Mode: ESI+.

MsmsSpectrum(title="F1", precursor_mz=860.7693, precursor_charge="1+", peaks=[(95.0854, 21, "C7H11+"), (109.1012, 15, "C8H13+"), (121.1012, 17, "C9H13+"), (135.1171, 19, "C10H15+"), (265.2529, 17, "C18H33O+"), (561.4887, 100, "C36H65O4+"), (563.5042, 16, "C36H67O4+"), (575.5042, 76, "C37H67O4+"), (589.5201, 77, "C38H69O4+"), (603.5346, 13, "C39H71O4+")])
Annotation: Level 3: TG 51:3 | C54H98O6 | [M+NH4]+. Eluted at 70.1 min.

MsmsSpectrum(title="F2", precursor_mz=313.2730, precursor_charge="1+", peaks=[(95.0854, 11, "C7H11+"), (97.1010, 4, "C7H13+"), (103.0753, 2, "C5H11O2+"), (109.1012, 8, "C8H13+"), (123.1170, 4, "C9H15+"), (137.1327, 2, "C10H17+"), (221.2267, 1, "C16H29+ loss of C3H8O3"), (239.2373, 5, "C16H31O+ loss of C3H6O2"), (257.2480, 14, "C16H33O2+ loss of C3H4O"), (313.2740, 100, "C19H37O3+ precursor")])
Annotation: Ion formula C19H37O3+; adduct and structure open. Class: Glycerolipids. (p = 1.00). Eluted at 68.1 min.

MsmsSpectrum(title="F3", precursor_mz=936.7994, precursor_charge="1+", peaks=[(91.0539, 9, "C7H7+"), (95.0853, 19, "C7H11+"), (97.1009, 8, "C7H13+"), (109.1010, 14, "C8H13+"), (121.1011, 11, "C9H13+"), (131.0855, 9, "C10H11+"), (135.1169, 11, "C10H15+"), (591.5346, 100, "C38H71O4+"), (637.5187, 13, "C42H69O4+"), (649.5189, 13, "C43H69O4+")])
Annotation: [M+NH4]+ of TG 57:7, C60H102O6 (rule-based lipid annotation). Eluted at 70.6 min.

MsmsSpectrum(title="F4", precursor_mz=894.7524, precursor_charge="1+", peaks=[(95.0853, 20, "C7H11+"), (109.1010, 14, "C8H13+"), (121.1011, 13, "C9H13+"), (131.0855, 10, "C10H11+"), (135.1169, 10, "C10H15+"), (549.4877, 100, "C35H65O4+"), (595.4728, 15, "C39H63O4+"), (621.4884, 10, "C41H65O4+"), (623.5040, 10, "C41H67O4+"), (649.5195, 14, "C43H69O4+")])
Annotation: [M+NH4]+ of TG 54:7, C57H96O6 (rule-based lipid annotation). Eluted at 69.3 min.

MsmsSpectrum(title="F5", precursor_mz=605.5492, precursor_charge="1+", peaks=[(95.0853, 29, "C7H11+"), (97.1009, 16, "C7H13+"), (109.1011, 22, "C8H13+"), (111.1168, 9, "C8H15+"), (121.1012, 9, "C9H13+"), (123.1168, 13, "C9H15+"), (135.1169, 10, "C10H15+"), (137.1325, 6, "C10H17+"), (265.2526, 11, "C18H33O+"), (605.5501, 100, "C39H73O4+ precursor")])
Annotation: C39H73O4+; most likely C39H74O5 as [M+H-H2O]+. No structure assigned. Class: Glycerolipids. (p = 0.95). Eluted at 63.4 min.

MsmsSpectrum(title="F6", precursor_mz=868.7367, precursor_charge="1+", peaks=[(95.0853, 39, "C7H11+"), (109.1011, 29, "C8H13+"), (184.0734, 40), (211.2060, 18, "C14H27O+"), (523.4721, 79, "C33H63O4+"), (524.4757, 100), (595.4728, 15, "C39H63O4+"), (596.4754, 26), (623.5029, 15, "C41H67O4+"), (624.5060, 29)])
Annotation: [M+NH4]+ of TG 52:6, C55H94O6 (rule-based lipid annotation). Eluted at 69.2 min.

MsmsSpectrum(title="F7", precursor_mz=796.7378, precursor_charge="1+", peaks=[(95.0853, 13, "C7H11+"), (97.1009, 5, "C7H13+"), (109.1011, 10, "C8H13+"), (123.1168, 7, "C9H15+"), (211.2059, 8, "C14H27O+"), (239.2370, 11, "C16H31O+"), (495.4414, 13, "C31H59O4+"), (523.4722, 100, "C33H63O4+"), (551.5036, 60, "C35H67O4+"), (579.5352, 5, "C37H71O4+")])
Annotation: triacylglycerol; TG 46:0; C49H94O6; [M+NH4]+. Eluted at 70.6 min.

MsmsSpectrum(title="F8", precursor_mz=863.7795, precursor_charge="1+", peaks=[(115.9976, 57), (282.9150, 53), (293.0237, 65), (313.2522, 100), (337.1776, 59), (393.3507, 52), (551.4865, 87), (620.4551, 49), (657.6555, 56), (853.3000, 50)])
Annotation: No confident match or formula. Eluted at 70.4 min.

MsmsSpectrum(title="F9", precursor_mz=864.7992, precursor_charge="1+", peaks=[(95.0853, 27, "C7H11+"), (109.1012, 21, "C8H13+"), (311.2371, 29, "C22H31O+"), (564.5074, 16), (565.5193, 51, "C36H69O4+"), (566.5228, 100), (577.5192, 43, "C37H69O4+"), (578.5228, 90), (591.5356, 43, "C38H71O4+"), (592.5390, 100)])
Annotation: triacylglycerol; TG 51:1; C54H102O6; [M+NH4]+. Eluted at 71.4 min.

MsmsSpectrum(title="F10", precursor_mz=632.6328, precursor_charge="1+", peaks=[(95.0854, 2, "C7H11+"), (97.1010, 2, "C7H13+"), (109.1011, 2, "C8H13+"), (266.2845, 100, "C18H36N+"), (284.2950, 17, "C18H38NO+"), (349.3470, 3, "C24H45O+"), (366.3732, 6, "C24H48NO+"), (614.6235, 53, "C42H80NO+ loss of H2O"), (632.6357, 2, "C42H82NO2+ precursor")])
Annotation: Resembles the [M+H]+ spectrum of Cer 42:1;O2 (m/z 650.6446); the precursor differs by -H2O. Ion formula C42H82NO2+. Probably water lost: an anhydro form, or an in-source dehydration ion of the same compound; the site is not known. Treat the relationship as a lead only. Eluted at 64.1 min.

MsmsSpectrum(title="F11", precursor_mz=577.5187, precursor_charge="1+", peaks=[(95.0853, 68, "C7H11+"), (97.1010, 28, "C7H13+"), (109.1011, 48, "C8H13+"), (121.1012, 25, "C9H13+"), (123.1169, 23, "C9H15+"), (135.1170, 25, "C10H15+"), (149.1326, 14, "C11H17+"), (239.2371, 15, "C16H31O+"), (265.2527, 24, "C18H33O+"), (577.5188, 100, "C37H69O4+ precursor")])
Annotation: Ion formula C37H69O4+; adduct and structure open. Class: Glycerolipids. (p = 1.00). Eluted at 70.4 min.

MsmsSpectrum(title="F12", precursor_mz=313.2730, precursor_charge="1+", peaks=[(95.0854, 12, "C7H11+"), (97.1010, 4, "C7H13+"), (103.0752, 2, "C5H11O2+"), (109.1011, 9, "C8H13+"), (111.1169, 1, "C8H15+"), (123.1169, 5, "C9H15+"), (137.1326, 2, "C10H17+"), (239.2372, 5, "C16H31O+ loss of C3H6O2"), (257.2479, 14, "C16H33O2+ loss of C3H4O"), (313.2740, 100, "C19H37O3+ precursor")])
Annotation: Ion formula C19H37O3+; adduct and structure open. Class: Glycerolipids. (p = 1.00). Eluted at 65.2 min.

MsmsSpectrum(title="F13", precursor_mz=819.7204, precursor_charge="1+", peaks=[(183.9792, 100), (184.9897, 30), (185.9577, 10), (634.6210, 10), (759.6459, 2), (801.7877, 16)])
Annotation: Unassigned. Eluted at 64.8 min.

MsmsSpectrum(title="F14", precursor_mz=668.6541, precursor_charge="1+", peaks=[(95.0853, 2), (254.2843, 2), (266.2844, 21, "C18H36N+"), (284.2948, 29, "C18H38NO+"), (384.3837, 9, "C24H50NO2+"), (632.6344, 10, "C42H82NO2+ loss of 2 H2O"), (650.6448, 100, "C42H84NO3+ loss of H2O")])
Annotation: C42H86NO4+; most likely C42H85NO4 as [M+H]+. No structure assigned. Class: Sphingolipids. (p = 1.00). Eluted at 63.4 min.

MsmsSpectrum(title="F15", precursor_mz=632.6328, precursor_charge="1+", peaks=[(252.2690, 11, "C17H34N+"), (264.2687, 100, "C18H34N+"), (282.2795, 20, "C18H36NO+"), (292.3004, 2), (368.3893, 3), (614.6243, 4), (632.6301, 8, "C42H82NO2+ precursor")])
Annotation: ceramide; Cer 18:1;O2/24:0; C42H83NO3; [M+H-H2O]+. Eluted at 65.6 min.

MsmsSpectrum(title="F16", precursor_mz=830.6596, precursor_charge="1+", peaks=[(124.9997, 3), (184.0733, 100, "C5H15NO4P+"), (185.0769, 16), (186.0775, 4), (689.6442, 27, "C45H85O4+")])
Annotation: Ion formula C47H93NO8P+; adduct and structure open. Class: Glycerophospholipids. (p = 0.97). Eluted at 65.9 min.

MsmsSpectrum(title="F17", precursor_mz=622.6492, precursor_charge="1+", peaks=[(95.0853, 2), (109.1011, 2), (267.2683, 100, "C18H35O+"), (295.2998, 5, "C20H39O+"), (300.3262, 4), (323.3309, 92, "C22H43O+"), (356.3891, 4, "C23H50NO+"), (593.6425, 2), (604.6366, 2), (622.6399, 10)])
Annotation: Tentative composition C41H84NO2+. (p = 0.86). Eluted at 67.6 min.

MsmsSpectrum(title="F18", precursor_mz=888.7993, precursor_charge="1+", peaks=[(95.0853, 14, "C7H11+"), (109.1011, 9, "C8H13+"), (121.1012, 10, "C9H13+"), (135.1170, 11, "C10H15+"), (265.2527, 17, "C18H33O+"), (575.5037, 10, "C37H67O4+"), (589.5197, 100, "C38H69O4+"), (590.5230, 19), (603.5347, 44, "C39H71O4+"), (617.5508, 10, "C40H73O4+")])
Annotation: Lipid: TG 53:3 (C56H102O6, [M+NH4]+). Eluted at 70.8 min.

MsmsSpectrum(title="F19", precursor_mz=820.7374, precursor_charge="1+", peaks=[(95.0853, 17, "C7H11+"), (109.1011, 13, "C8H13+"), (135.1169, 10, "C10H15+"), (237.2214, 14, "C16H29O+"), (265.2526, 14, "C18H33O+"), (521.4567, 100, "C33H61O4+"), (547.4724, 18, "C35H63O4+"), (549.4875, 96, "C35H65O4+"), (575.5035, 66, "C37H67O4+"), (603.5349, 13, "C39H71O4+")])
Annotation: triacylglycerol; TG 48:2; C51H94O6; [M+NH4]+. Eluted at 69.5 min.

MsmsSpectrum(title="F20", precursor_mz=648.6285, precursor_charge="1+", peaks=[(109.1010, 10, "C8H13+"), (252.2685, 15, "C17H34N+"), (264.2686, 100, "C18H34N+"), (266.2875, 13), (282.2798, 24, "C18H36NO+"), (364.3322, 7), (428.2826, 6), (488.4521, 6), (630.6174, 21, "C42H80NO2+ loss of H2O"), (648.6197, 57)])
Annotation: Level 3: Cer 18:1;O2/24:1 | C42H81NO3 | [M+H]+. Double-bond positions are not determined. Eluted at 63.8 min.

MsmsSpectrum(title="F21", precursor_mz=652.6587, precursor_charge="1+", peaks=[(266.2850, 14, "C18H36N+"), (268.3003, 65, "C18H38N+"), (269.3036, 8), (284.2952, 30, "C18H38NO+"), (302.3057, 6, "C18H40NO2+"), (368.3894, 14, "C24H50NO+"), (384.3844, 9), (616.6405, 6, "C42H82NO+ loss of 2 H2O"), (634.6500, 100, "C42H84NO2+ loss of H2O"), (635.6542, 36)])
Annotation: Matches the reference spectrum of Cer 42:0;O2: C42H85NO3, ion [M+H]+. Class: ceramide. Eluted at 66.1 min.

MsmsSpectrum(title="F22", precursor_mz=927.7399, precursor_charge="1+", peaks=[(351.2301, 9, "C22H32NaO2+"), (577.5195, 15, "C37H69O4+"), (599.5016, 13), (623.5048, 7, "C41H67O4+"), (645.4863, 15), (646.4894, 3), (649.5201, 7, "C43H69O4+"), (671.5021, 15, "C43H68NaO4+"), (672.5059, 4), (927.7427, 100, "C59H100NaO6+ precursor")])
Annotation: Tentative composition C59H100NaO6+. Eluted at 70.2 min.

MsmsSpectrum(title="F23", precursor_mz=370.4037, precursor_charge="1+", peaks=[(268.3000, 1), (282.3158, 51, "C19H40N+ loss of C5H12O"), (283.3235, 5), (284.3313, 4, "C19H42N+ loss of C5H10O"), (300.3263, 41, "C19H42NO+ loss of C5H10"), (326.3784, 2), (352.3941, 4, "C24H50N+ loss of H2O"), (370.4045, 100, "C24H52NO+ precursor")])
Annotation: Ion formula C24H52NO+; adduct and structure open. Class: Organonitrogen compounds. (p = 0.99). Eluted at 63.8 min.

MsmsSpectrum(title="F24", precursor_mz=938.8161, precursor_charge="1+", peaks=[(95.0853, 38, "C7H11+"), (109.1010, 25, "C8H13+"), (121.1011, 22, "C9H13+"), (131.0855, 24, "C10H11+"), (313.2523, 24, "C22H33O+"), (591.5350, 100, "C38H71O4+"), (625.5188, 26, "C41H69O4+"), (639.5347, 42, "C42H71O4+"), (651.5345, 33, "C43H71O4+"), (665.5508, 22, "C44H73O4+")])
Annotation: Lipid: TG 57:6 (C60H104O6, [M+NH4]+). Eluted at 70.8 min.

MsmsSpectrum(title="F25", precursor_mz=603.5325, precursor_charge="1+", peaks=[(95.0853, 37, "C7H11+"), (97.1009, 20, "C7H13+"), (109.1011, 27, "C8H13+"), (121.1011, 26, "C9H13+"), (123.1168, 13, "C9H15+"), (135.1169, 27, "C10H15+"), (149.1325, 15, "C11H17+"), (247.2422, 15, "C18H31+"), (265.2526, 35, "C18H33O+"), (603.5342, 100, "C39H71O4+ precursor")])
Annotation: C39H71O4+; most likely C39H72O5 as [M+H-H2O]+. No structure assigned. Class: Glycerolipids. (p = 0.96). Eluted at 67.0 min.

MsmsSpectrum(title="F26", precursor_mz=926.8151, precursor_charge="1+", peaks=[(91.0540, 29, "C7H7+"), (95.0853, 46, "C7H11+"), (109.1011, 32, "C8H13+"), (133.1013, 29, "C10H13+"), (203.1797, 32, "C15H23+"), (341.3055, 37, "C21H41O3+"), (579.5352, 100, "C37H71O4+"), (605.5513, 81, "C39H73O4+"), (625.5193, 87, "C41H69O4+"), (653.5509, 69, "C43H73O4+")])
Annotation: Lipid: TG 56:5 (C59H104O6, [M+NH4]+). Eluted at 71.2 min.

MsmsSpectrum(title="F27", precursor_mz=924.8005, precursor_charge="1+", peaks=[(95.0853, 28, "C7H11+"), (109.1011, 21, "C8H13+"), (119.0855, 15, "C9H11+"), (121.1012, 17, "C9H13+"), (265.2526, 15, "C18H33O+"), (339.2895, 18, "C21H39O3+"), (577.5190, 100, "C37H69O4+"), (605.5509, 21, "C39H73O4+"), (625.5191, 37, "C41H69O4+"), (651.5347, 31, "C43H71O4+")])
Annotation: Lipid: TG 56:6 (C59H102O6, [M+NH4]+). Eluted at 70.7 min.

MsmsSpectrum(title="F28", precursor_mz=676.6585, precursor_charge="1+", peaks=[(95.0853, 2), (121.1012, 2), (264.2689, 4), (280.2999, 24, "C19H38N+"), (292.3001, 100, "C20H38N+"), (294.3158, 3), (310.3104, 18, "C20H40NO+"), (658.6479, 2)])
Annotation: C44H86NO3+; most likely C44H85NO3 as [M+H]+. No structure assigned. Class: Sphingolipids. (p = 0.99). Eluted at 64.6 min.

MsmsSpectrum(title="F29", precursor_mz=886.7856, precursor_charge="1+", peaks=[(95.0853, 65, "C7H11+"), (109.1011, 40, "C8H13+"), (121.1012, 43, "C9H13+"), (135.1170, 39, "C10H15+"), (313.2741, 35, "C19H37O3+"), (339.2894, 42, "C21H39O3+"), (577.5190, 93, "C37H69O4+"), (587.5034, 100, "C38H67O4+"), (589.5195, 64, "C38H69O4+"), (601.5193, 63, "C39H69O4+")])
Annotation: [M+NH4]+ of TG 53:4, C56H100O6 (rule-based lipid annotation). Eluted at 70.3 min.

MsmsSpectrum(title="F30", precursor_mz=549.4867, precursor_charge="1+", peaks=[(95.0853, 33, "C7H11+"), (97.1010, 14, "C7H13+"), (109.1011, 23, "C8H13+"), (121.1012, 17, "C9H13+"), (123.1169, 15, "C9H15+"), (135.1170, 16, "C10H15+"), (137.1326, 9, "C10H17+"), (149.1326, 8, "C11H17+"), (237.2215, 9, "C16H29O+"), (549.4877, 100, "C35H65O4+ precursor")])
Annotation: Ion formula C35H65O4+; adduct and structure open. Class: Glycerolipids. (p = 0.99). Eluted at 70.5 min.

MsmsSpectrum(title="F31", precursor_mz=914.8154, precursor_charge="1+", peaks=[(93.0696, 34, "C7H9+"), (95.0853, 100, "C7H11+"), (97.1009, 34, "C7H13+"), (107.0854, 34, "C8H11+"), (109.1010, 66, "C8H13+"), (121.1011, 62, "C9H13+"), (123.1168, 33, "C9H15+"), (135.1169, 51, "C10H15+"), (149.1325, 25, "C11H17+"), (615.5350, 26, "C40H71O4+")])
Annotation: [M+NH4]+ of TG 55:4, C58H104O6 (rule-based lipid annotation). Eluted at 71.1 min.

MsmsSpectrum(title="F32", precursor_mz=908.7694, precursor_charge="1+", peaks=[(95.0853, 10, "C7H11+"), (109.1011, 8, "C8H13+"), (121.1010, 8, "C9H13+"), (131.0855, 6, "C10H11+"), (135.1169, 6, "C10H15+"), (184.0733, 100), (185.0773, 9), (563.5034, 51, "C36H67O4+"), (623.5026, 10, "C41H67O4+"), (635.5015, 9, "C42H67O4+")])
Annotation: triacylglycerol; TG 55:7; C58H98O6; [M+NH4]+. Eluted at 69.9 min.

MsmsSpectrum(title="F33", precursor_mz=625.5179, precursor_charge="1+", peaks=[(91.0539, 76, "C7H7+"), (93.0696, 54, "C7H9+"), (95.0853, 100, "C7H11+"), (105.0697, 55, "C8H9+"), (107.0854, 36, "C8H11+"), (109.1011, 51, "C8H13+"), (119.0855, 54, "C9H11+"), (121.1012, 38, "C9H13+"), (131.0855, 46, "C10H11+"), (133.1013, 44, "C10H13+")])
Annotation: Ion formula C41H69O4+; adduct and structure open. Class: Glycerolipids. (p = 0.98). Eluted at 71.4 min.

MsmsSpectrum(title="F34", precursor_mz=622.6486, precursor_charge="1+", peaks=[(97.1010, 2), (267.2683, 5, "C18H35O+"), (268.3000, 100, "C18H38N+"), (286.3105, 16, "C18H40NO+"), (323.3309, 4, "C22H43O+"), (354.3734, 31, "C23H48NO+"), (604.6390, 59, "C41H82NO+ loss of H2O"), (622.6494, 16, "C41H84NO2+ precursor")])
Annotation: C41H84NO2+; most likely C41H83NO2 as [M+H]+. No structure assigned. Class: Fatty Acyls. (p = 0.99). Eluted at 66.3 min.
Structure candidates for C41H83NO2 [M+H]+, most likely first: CCCCCCCCCCCCCCCCCCCCCCC(=O)NC(C)C(O)CCCCCCCCCCCCCCC (in silico) (19%); other (81%)

MsmsSpectrum(title="F35", precursor_mz=876.7999, precursor_charge="1+", peaks=[(95.0853, 14, "C7H11+"), (109.1012, 11, "C8H13+"), (265.2527, 14, "C18H33O+"), (313.2740, 10, "C19H37O3+"), (339.2899, 9, "C21H39O3+"), (575.5042, 27, "C37H67O4+"), (577.5192, 100, "C37H69O4+"), (579.5347, 22, "C37H71O4+"), (603.5350, 56, "C39H71O4+"), (605.5511, 13, "C39H73O4+")])
Annotation: triacylglycerol; TG 52:2; C55H102O6; [M+NH4]+. Eluted at 71.5 min.

MsmsSpectrum(title="F36", precursor_mz=668.6523, precursor_charge="1+", peaks=[(254.2840, 3), (266.2845, 23, "C18H36N+"), (284.2948, 30, "C18H38NO+"), (384.3839, 10, "C24H50NO2+"), (632.6346, 10, "C42H82NO2+ loss of 2 H2O"), (650.6448, 100, "C42H84NO3+ loss of H2O")])
Annotation: C42H86NO4+; most likely C42H85NO4 as [M+H]+. No structure assigned. Class: Sphingolipids. (p = 1.00). Eluted at 65.3 min.

MsmsSpectrum(title="F37", precursor_mz=620.6331, precursor_charge="1+", peaks=[(95.0853, 2), (266.2844, 100, "C18H36N+"), (284.2950, 5, "C18H38NO+"), (354.3734, 33, "C23H48NO+"), (592.6395, 3), (602.6238, 12, "C41H80NO+ loss of H2O"), (620.6339, 3, "C41H82NO2+ precursor")])
Annotation: Ion formula C41H82NO2+; adduct and structure open. Class: Sphingolipids. (p = 1.00). Eluted at 65.1 min.

MsmsSpectrum(title="F38", precursor_mz=603.5337, precursor_charge="1+", peaks=[(95.0853, 62, "C7H11+"), (97.1010, 33, "C7H13+"), (109.1011, 44, "C8H13+"), (111.1168, 18, "C8H15+"), (121.1012, 44, "C9H13+"), (135.1170, 43, "C10H15+"), (149.1325, 25, "C11H17+"), (247.2423, 22, "C18H31+"), (265.2527, 43, "C18H33O+"), (603.5349, 100, "C39H71O4+ precursor")])
Annotation: C39H71O4+; most likely C39H72O5 as [M+H-H2O]+. No structure assigned. Class: Glycerolipids. (p = 0.96). Eluted at 71.2 min.

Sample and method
Species: Homo sapiens
Instrument: LTQ Orbitrap Velos
Study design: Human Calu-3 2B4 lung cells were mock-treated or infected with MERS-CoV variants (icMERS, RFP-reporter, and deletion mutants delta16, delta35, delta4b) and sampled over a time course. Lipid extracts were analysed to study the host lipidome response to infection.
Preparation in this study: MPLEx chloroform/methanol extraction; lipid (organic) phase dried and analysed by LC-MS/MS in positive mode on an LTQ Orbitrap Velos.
Sample: material: Calu-3 2B4 cells; method: lipidomics, positive mode; time: 0 hours; treatment: MERS-CoV delta4b mutant infection
Project: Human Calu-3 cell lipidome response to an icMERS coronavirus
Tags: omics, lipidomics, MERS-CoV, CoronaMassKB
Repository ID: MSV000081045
